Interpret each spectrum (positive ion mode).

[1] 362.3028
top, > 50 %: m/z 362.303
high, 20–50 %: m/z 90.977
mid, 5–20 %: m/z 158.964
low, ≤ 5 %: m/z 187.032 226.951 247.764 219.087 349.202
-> Unassigned. Retention 17.1 min.

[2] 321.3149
top, > 50 %: m/z 321.315 [C22H41O+ precursor] 69.070 [C5H9+] 83.086 [C6H11+] 95.085 [C7H11+] 97.101 [C7H13+] 81.070 [C6H9+]
high, 20–50 %: m/z 109.101 [C8H13+] 111.117 [C8H15+] 57.070 [C4H9+] 303.304 [C22H39+ (H2O lost)]
-> The ion is C22H41O+. Retention 18.2 min.

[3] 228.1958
top, > 50 %: m/z 95.085 [C7H11+ (C6H15NO2 lost)] 109.101 [C8H13+ (C5H13NO2 lost)]
high, 20–50 %: m/z 175.148 [C13H19+ (2 H2O + NH3 lost)] 81.070 [C6H9+ (C7H17NO2 lost)] 83.086 [C6H11+ (C7H15NO2 lost)] 67.055 [C5H7+ (C8H19NO2 lost)] 97.101 [C7H13+ (C6H13NO2 lost)]
mid, 5–20 %: m/z 133.101 [C10H13+ (C3H13NO2 lost)] 55.055 [C4H7+ (C9H19NO2 lost)] 69.070 [C5H9+ (C8H17NO2 lost)]
-> The ion is C13H26NO2+. Class: Fatty Acyls. Retention 15.7 min.

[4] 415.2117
top, > 50 %: m/z 195.101 [C11H15O3+] 181.086 [C10H13O3+] 247.133 [C15H19O3+ (C9H12O3 lost)] 216.115 [C14H16O2+•]
high, 20–50 %: m/z 166.062 [C9H10O3+•] 119.085 [C9H11+] 232.110 [C14H16O3+•]
mid, 5–20 %: m/z 180.078 173.096 [C12H13O+] 209.117 [C12H17O3+]
-> C24H32O7, seen as [M+H-H2O]+. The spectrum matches 3,4-dimethyl-2,5-bis(3,4,5-trimethoxyphenyl)oxolane, COc1cc(C2OC(c3cc(OC)c(OC)c(OC)c3)C(C)C2C)cc(OC)c1OC (MSI level 2). Retention 10.8 min.

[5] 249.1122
top, > 50 %: m/z 249.112 [C14H17O4+ precursor]
mid, 5–20 %: m/z 207.065 [C11H11O4+ (C3H6 lost)] 179.070 [C10H11O3+ (C4H6O lost)] 231.102 [C14H15O3+ (H2O lost)] 207.101 [C12H15O3+ (C2H2O lost)] 221.118 [C13H17O3+ (CO lost)] 165.091 [C10H13O2+ (C4H4O2 lost)]
low, ≤ 5 %: m/z 195.064 [C10H11O4+ (C4H6 lost)] 137.059 [C8H9O2+ (C6H8O2 lost)] 165.055 [C9H9O3+ (C5H8O lost)]
-> Ion C14H17O4+, likely [M+H]+ of C14H16O4; structure open. Retention 11.5 min.
Possible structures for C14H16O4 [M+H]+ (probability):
  Remirol, C=C(C)C1Cc2c(cc(OC)c(C(C)=O)c2O)O1: 11%
  C=C(C)C1Cc2c(OC)cc(O)c(C(C)=O)c2O1: 6%
  C=C(C)C1Cc2cc(C(C)=O)c(O)c(OC)c2O1: 3%
  other: 80%

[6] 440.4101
top, > 50 %: m/z 440.409 [C27H54NO3+ precursor] 340.321 [C21H42NO2+ (C6H12O lost)] 283.263 [C18H35O2+ (C9H19NO lost)]
high, 20–50 %: m/z 102.091 [C5H12NO+]
mid, 5–20 %: m/z 62.060 [C2H8NO+] 300.290 [C18H38NO2+ (C9H16O lost)] 85.065 [C5H9O+] 84.081 [C5H10N+] 123.117 [C9H15+] 57.070 [C4H9+]
-> Ion C27H54NO3+, likely [M+H]+ of C27H53NO3; structure open. Class: Fatty Acyls. Retention 15.1 min.
Possible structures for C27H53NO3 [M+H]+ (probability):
  CCCCCCCCCCCCCCCC(=O)OCCN1C(C)(C)CC(O)CC1(C)C (in silico): 20%
  other: 80%

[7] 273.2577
top, > 50 %: m/z 163.148 [C12H19+ (C8H14 lost)]
high, 20–50 %: m/z 149.132 [C11H17+ (C9H16 lost)] 273.257 [C20H33+ precursor] 109.101 [C8H13+ (C12H20 lost)]
mid, 5–20 %: m/z 69.070 [C5H9+] 107.085 [C8H11+ (C12H22 lost)] 95.085 [C7H11+ (C13H22 lost)] 121.101 [C9H13+ (C11H20 lost)] 81.070 [C6H9+ (C14H24 lost)] 177.163 [C13H21+ (C7H12 lost)]
-> The ion is C20H33+. Retention 12.3 min.

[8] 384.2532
top, > 50 %: m/z 135.044 [C8H7O2+]
high, 20–50 %: m/z 86.096 [C5H12N+] 384.252 [C24H34NO3+ precursor]
mid, 5–20 %: m/z 131.049 [C9H7O+] 57.070 [C4H9+] 283.170 [C19H23O2+ (C5H11NO lost)] 161.059 [C10H9O2+] 187.075 [C12H11O2+ (C12H23NO lost)] 149.060 [C9H9O2+] 123.044 [C7H7O2+]
-> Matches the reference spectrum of guineensine. Formula C24H33NO3, ion [M+H]+, structure O=C(C=CC=CCCCCCCC=Cc1ccc2c(c1)OCO2)NCC(C)C. The spectrum does not place double bonds or branches. Retention 14.6 min.

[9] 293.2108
top, > 50 %: m/z 123.044 [C7H7O2+ (C11H22O lost)]
high, 20–50 %: m/z 293.211 [C18H29O3+ precursor] 139.039 [C7H7O3+ (C11H22 lost)] 149.060 [C9H9O2+ (C9H20O lost)]
mid, 5–20 %: m/z 107.049 [C7H7O+ (C11H22O2 lost)] 135.044 [C8H7O2+ (C10H22O lost)] 121.064 [C8H9O+ (C10H20O2 lost)]
low, ≤ 5 %: m/z 163.075 [C10H11O2+ (C8H18O lost)] 81.070 95.086
-> C18H28O3, [M+H]+: c1(C(=O)CCCCCCCCCCC)c(O)cccc1O or an isomer (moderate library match). The spectrum does not place double bonds or branches. Retention 16.6 min.

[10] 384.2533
top, > 50 %: m/z 135.044 [C8H7O2+]
high, 20–50 %: m/z 86.096 [C5H12N+]
mid, 5–20 %: m/z 384.254 [C24H34NO3+ precursor] 57.070 [C4H9+] 131.049 [C9H7O+] 161.059 [C10H9O2+] 283.169 [C19H23O2+ (C5H11NO lost)] 187.075 [C12H11O2+ (C12H23NO lost)] 157.064 173.060 [C11H9O2+]
-> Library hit: guineensine; C24H33NO3; [M+H]+; CC(C)CNC(=O)C=CC=CCCCCCCC=Cc1ccc2c(c1)OCO2. Chain, branch and double-bond positions are not determined. Retention 15.3 min.

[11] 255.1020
top, > 50 %: m/z 255.102 [C16H15O3+ precursor] 151.039 [C8H7O3+ (C8H8 lost)] 131.049 [C9H7O+ (C7H8O2 lost)]
high, 20–50 %: m/z 209.096 [C15H13O+ (CH2O2 lost)]
mid, 5–20 %: m/z 103.054 [C8H7+ (C8H8O3 lost)] 237.091 [C16H13O2+ (H2O lost)] 240.079 [C15H12O3+•] 177.055 [C10H9O3+ (C6H6 lost)]
low, ≤ 5 %: m/z 227.108 107.049
-> Ion C16H15O3+, likely [M+H]+ of C16H14O3; structure open. Retention 12.0 min.

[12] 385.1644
top, > 50 %: m/z 153.018 [C7H5O4+] 217.122 [C14H17O2+ (C8H8O4 lost)]
mid, 5–20 %: m/z 202.099 [C13H14O2+•] 233.154 [C15H21O2+ (C7H4O4 lost)] 139.039 [C7H7O3+]
low, ≤ 5 %: m/z 209.081 [C11H13O4+ (C11H12O2 lost)] 186.104
-> [M+H]+ of C22H24O6. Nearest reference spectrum 2-[3,4-dimethoxy-2-(3-methylbut-2-enyl)phenyl]-5,7-dihydroxy-2,3-dihydrochromen-4-one, COc1ccc(C2CC(=O)c3c(O)cc(O)cc3O2)c(CC=C(C)C)c1OC; the fit is partial, so an isomer is as likely. Retention 11.3 min.

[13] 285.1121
top, > 50 %: m/z 181.049 [C9H9O4+ (C8H8 lost)]
mid, 5–20 %: m/z 285.112 [C17H17O4+ precursor] 131.049 [C9H7O+ (C8H10O3 lost)]
-> Ion C17H17O4+, likely [M+H]+ of C17H16O4; structure open. Retention 12.5 min.

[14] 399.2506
top, > 50 %: m/z 199.073 [C6H16O5P+] 57.070 [C4H9+ from *CCCC]
high, 20–50 %: m/z 101.096 [C6H13O+ from *CCOCCCC] 55.055 [C4H7+] 83.086 [C6H11+] 299.162 [C12H28O6P+ from *OP(=O)(OCCOCCCC)OCCOCCCC]
mid, 5–20 %: m/z 143.010 [C2H8O5P+] 98.984 [H4O4P+] 59.050 [C3H7O+] 125.000 [C2H6O4P+]
-> [M+H]+ of C18H39O7P: Tri(butoxyethyl)phosphate, CCCCOCCOP(=O)(OCCOCCCC)OCCOCCCC. Class: Organic phosphoric acids and derivatives. Retention 12.6 min.
Possible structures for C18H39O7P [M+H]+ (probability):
  Tri(butoxyethyl)phosphate, CCCCOCCOP(=O)(OCCOCCCC)OCCOCCCC: 97%
  other: 3%

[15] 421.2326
top, > 50 %: m/z 421.232 [C18H39NaO7P+ precursor]
high, 20–50 %: m/z 321.143 [C12H27NaO6P+ (C6H12O lost)] 146.982 [C2H5NaO4P+]
mid, 5–20 %: m/z 221.056 [C6H15NaO5P+] 203.044 [C6H13NaO4P+]
low, ≤ 5 %: m/z 96.005 139.843 51.043
-> Ion C18H39NaO7P+, likely [M+Na]+ of C18H39O7P; structure open. Class: Organic phosphoric acids and derivatives. Retention 12.6 min.
Possible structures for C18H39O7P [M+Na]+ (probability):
  Tri(butoxyethyl)phosphate, CCCCOCCOP(=O)(OCCOCCCC)OCCOCCCC: 17%
  other: 83%

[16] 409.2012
top, > 50 %: m/z 167.034 [C8H7O4+] 269.081 [C16H13O4+ (C9H16O lost)]
high, 20–50 %: m/z 149.023 [C8H5O3+]
mid, 5–20 %: m/z 147.044 [C9H7O2+] 309.112 [C19H17O4+ (C6H12O lost)] 391.189
low, ≤ 5 %: m/z 271.133 [C17H19O3+ (C8H10O2 lost)] 189.054 109.101
-> The ion is C25H29O5+. Retention 10.5 min.

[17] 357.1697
top, > 50 %: m/z 301.107 [C17H17O5+ (C4H8 lost)]
high, 20–50 %: m/z 195.065 [C10H11O4+ (C11H14O lost)]
mid, 5–20 %: m/z 283.096 [C17H15O4+ (C4H10O lost)] 107.049 [C7H7O+] 177.054 [C10H9O3+ (C11H16O2 lost)]
low, ≤ 5 %: m/z 207.065 [C11H11O4+ (C10H14O lost)]
-> The ion is C21H25O5+. Retention 11.2 min.

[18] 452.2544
top, > 50 %: m/z 160.112 [C11H14N+] 188.107 [C12H14NO+]
high, 20–50 %: m/z 86.096 [C5H12N+]
mid, 5–20 %: m/z 265.155 [C14H21N2O3+ (C12H13NO lost)] 56.050 [C3H6N+]
low, ≤ 5 %: m/z 452.254 [C26H34N3O4+ precursor] 301.190
-> Ion C26H34N3O4+, likely [M+H]+ of C26H33N3O4; structure open. Retention 11.1 min.

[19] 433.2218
top, > 50 %: m/z 181.086 [C10H13O3+]
high, 20–50 %: m/z 247.133 [C15H19O3+ (C9H14O4 lost)] 216.115 [C14H16O2+•] 195.065 [C10H11O4+] 265.143 [C15H21O4+ from *C1OC(c2cc(OC)c(OC)c(OC)c2)C(C)C1C] 209.117 [C12H17O3+]
mid, 5–20 %: m/z 195.101 [C11H15O3+] 169.086 [C9H13O3+ from *c1cc(OC)c(OC)c(OC)c1] 232.109 [C14H16O3+•] 197.081 [C10H13O4+]
-> [M+H]+, C24H32O7, COc1cc(C2OC(c3cc(OC)c(OC)c(OC)c3)C(C)C2C)cc(OC)c1OC, 3,4-dimethyl-2,5-bis(3,4,5-trimethoxyphenyl)oxolane [level 2]. Retention 10.9 min.

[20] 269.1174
top, > 50 %: m/z 105.033 [C7H5O+ (C10H12O2 lost)]
high, 20–50 %: m/z 191.070 [C11H11O3+ (C6H6 lost)]
mid, 5–20 %: m/z 269.117 [C17H17O3+ precursor]
-> The ion is C17H17O3+. Retention 11.0 min.

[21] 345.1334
top, > 50 %: m/z 131.049 [C9H7O+]
high, 20–50 %: m/z 127.039 183.029 [C8H7O5+ (C11H14O lost)]
mid, 5–20 %: m/z 197.044 [C9H9O5+ (C10H12O lost)] 281.080 103.054 [C8H7+] 165.018 [C8H5O4+ (C11H16O2 lost)] 167.033 [C8H7O4+ (C11H14O2 lost)] 183.065 151.039 [C8H7O3+ (C11H14O3 lost)]
-> Level 3: C19H20O6 | [M+H]+ | COCOc1cc(O)c(C(=O)C=Cc2ccccc2)c(OCOC)c1 or isomer. Retention 12.4 min.

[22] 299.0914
top, > 50 %: m/z 163.039 [C9H7O3+ (C8H8O2 lost)] 269.081 [C16H13O4+ (CH2O lost)]
high, 20–50 %: m/z 299.092 [C17H15O5+ precursor] 181.049 [C9H9O4+ (C8H6O lost)]
mid, 5–20 %: m/z 133.028 [C8H5O2+ (C9H10O3 lost)] 271.096 [C16H15O4+ (CO lost)] 95.049 [C6H7O+] 79.054 [C6H7+] 135.044 [C8H7O2+ (C9H8O3 lost)]
low, ≤ 5 %: m/z 67.054
-> The ion is C17H15O5+. Retention 11.6 min.

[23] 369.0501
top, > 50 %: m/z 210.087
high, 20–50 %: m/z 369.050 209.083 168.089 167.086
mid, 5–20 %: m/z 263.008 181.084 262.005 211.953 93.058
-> Unassigned. Retention 12.8 min.

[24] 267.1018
top, > 50 %: m/z 267.101 [C17H15O3+ precursor]
high, 20–50 %: m/z 91.054 [C7H7+ (C10H8O3 lost)]
mid, 5–20 %: m/z 176.047 [C10H8O3+•] 98.984
low, ≤ 5 %: m/z 239.070 [C15H11O3+ (C2H4 lost)] 183.080 [C13H11O+ (C4H4O2 lost)] 137.023 [C7H5O3+ (C10H10 lost)] 189.054 244.999 248.264
-> The ion is C17H15O3+. Retention 11.1 min.

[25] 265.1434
top, > 50 %: m/z 181.086 [C10H13O3+ (C5H8O lost)] 216.114 [C14H16O2+•]
high, 20–50 %: m/z 247.132 [C15H19O3+ (H2O lost)] 265.144 [C15H21O4+ precursor]
mid, 5–20 %: m/z 232.109 [C14H16O3+•] 206.094 [C12H14O3+•] 221.117 [C13H17O3+ (C2H4O lost)] 166.062 [C9H10O3+•] 192.078 207.101 [C12H15O3+ (C3H6O lost)]
-> The ion is C15H21O4+. Retention 10.8 min.

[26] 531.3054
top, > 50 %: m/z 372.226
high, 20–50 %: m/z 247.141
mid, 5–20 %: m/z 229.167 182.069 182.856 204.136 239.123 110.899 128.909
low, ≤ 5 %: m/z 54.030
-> Not annotated. Retention 14.1 min.

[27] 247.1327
top, > 50 %: m/z 216.114 [C14H16O2+•]
high, 20–50 %: m/z 247.133 [C15H19O3+ precursor] 232.109 [C14H16O3+•] 124.087
mid, 5–20 %: m/z 173.096 [C12H13O+ (C3H6O2 lost)] 201.091 [C13H13O2+ (C2H6O lost)] 217.086 [C13H13O3+ (C2H6 lost)] 217.122 [C14H17O2+ (CH2O lost)]
low, ≤ 5 %: m/z 187.112
-> The ion is C15H19O3+. Retention 10.9 min.

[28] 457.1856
top, > 50 %: m/z 421.164 [C25H25O6+ (2 H2O lost)] 397.164 [C23H25O6+ (C2H4O2 lost)]
high, 20–50 %: m/z 439.175 [C25H27O7+ (H2O lost)] 457.185 [C25H29O8+ precursor]
mid, 5–20 %: m/z 371.185 [C22H27O5+ (C3H2O3 lost)] 369.097 [C20H17O7+ (C5H12O lost)] 415.174 413.196 [C24H29O6+ (CO2 lost)] 395.186 [C24H27O5+ (CH2O3 lost)] 357.133 [C20H21O6+ (C5H8O2 lost)]
-> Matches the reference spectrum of Lobaric Acid. Formula C25H28O8, ion [M+H]+, structure CCCCCc1c2c(cc(O)c1C(=O)O)OC(=O)c1c(cc(OC)cc1C(=O)CCCC)O2. Retention 13.7 min.

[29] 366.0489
top, > 50 %: m/z 209.083 [C14H11NO+•]
high, 20–50 %: m/z 167.085 [C13H11+ (C7H6BrNO lost)] 366.049 [C20H17BrNO+ precursor]
mid, 5–20 %: m/z 260.007 [C13H11BrN+ (C7H6O lost)] 180.081 [C13H10N+ (C7H7BrO lost)] 209.955 [C8H5BrNO+ (C12H12 lost)] 93.057
low, ≤ 5 %: m/z 288.001 171.975
-> Formula C20H16BrNO, ion [M+H]+. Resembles N-(4-bromophenyl)-2,2-diphenylacetamide (O=C(Nc1ccc(Br)cc1)C(c1ccccc1)c1ccccc1) but not peak for peak; possibly an isomer. Retention 12.8 min.

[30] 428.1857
top, > 50 %: m/z 428.185 [C27H26NO4+ precursor] 189.054 [C11H9O3+] 350.139 [C21H20NO4+ (C6H6 lost)] 105.070 [C8H9+] 134.096 [C9H12N+]
high, 20–50 %: m/z 162.091 [C10H12NO+] 117.070 [C9H9+]
mid, 5–20 %: m/z 145.065 [C10H9O+] 121.064 [C8H9O+] 267.099
-> Ion C27H26NO4+, likely [M+H]+ of C27H25NO4; structure open. Retention 11.4 min.
Possible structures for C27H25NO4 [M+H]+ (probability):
  Cc1c(Cc2ccccc2)c(=O)oc2cc(OCC(=O)NCCc3ccccc3)ccc12 (in silico): 23%
  other: 77%

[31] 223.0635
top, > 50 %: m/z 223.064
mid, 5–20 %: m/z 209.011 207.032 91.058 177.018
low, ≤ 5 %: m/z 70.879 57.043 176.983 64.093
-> Not annotated. Retention 15.8 min.

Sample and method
Acquired on: Q Exactive
Preparation in this study: Natural product library mixture, with and without UV exposure, analysed by LC-MS on a Q Exactive.
Sample metadata: material: natural products mixture; treatment: UV light exposure
Project: NIH Natural products mixture exposed to UV light
Keywords: Natural Products
MassIVE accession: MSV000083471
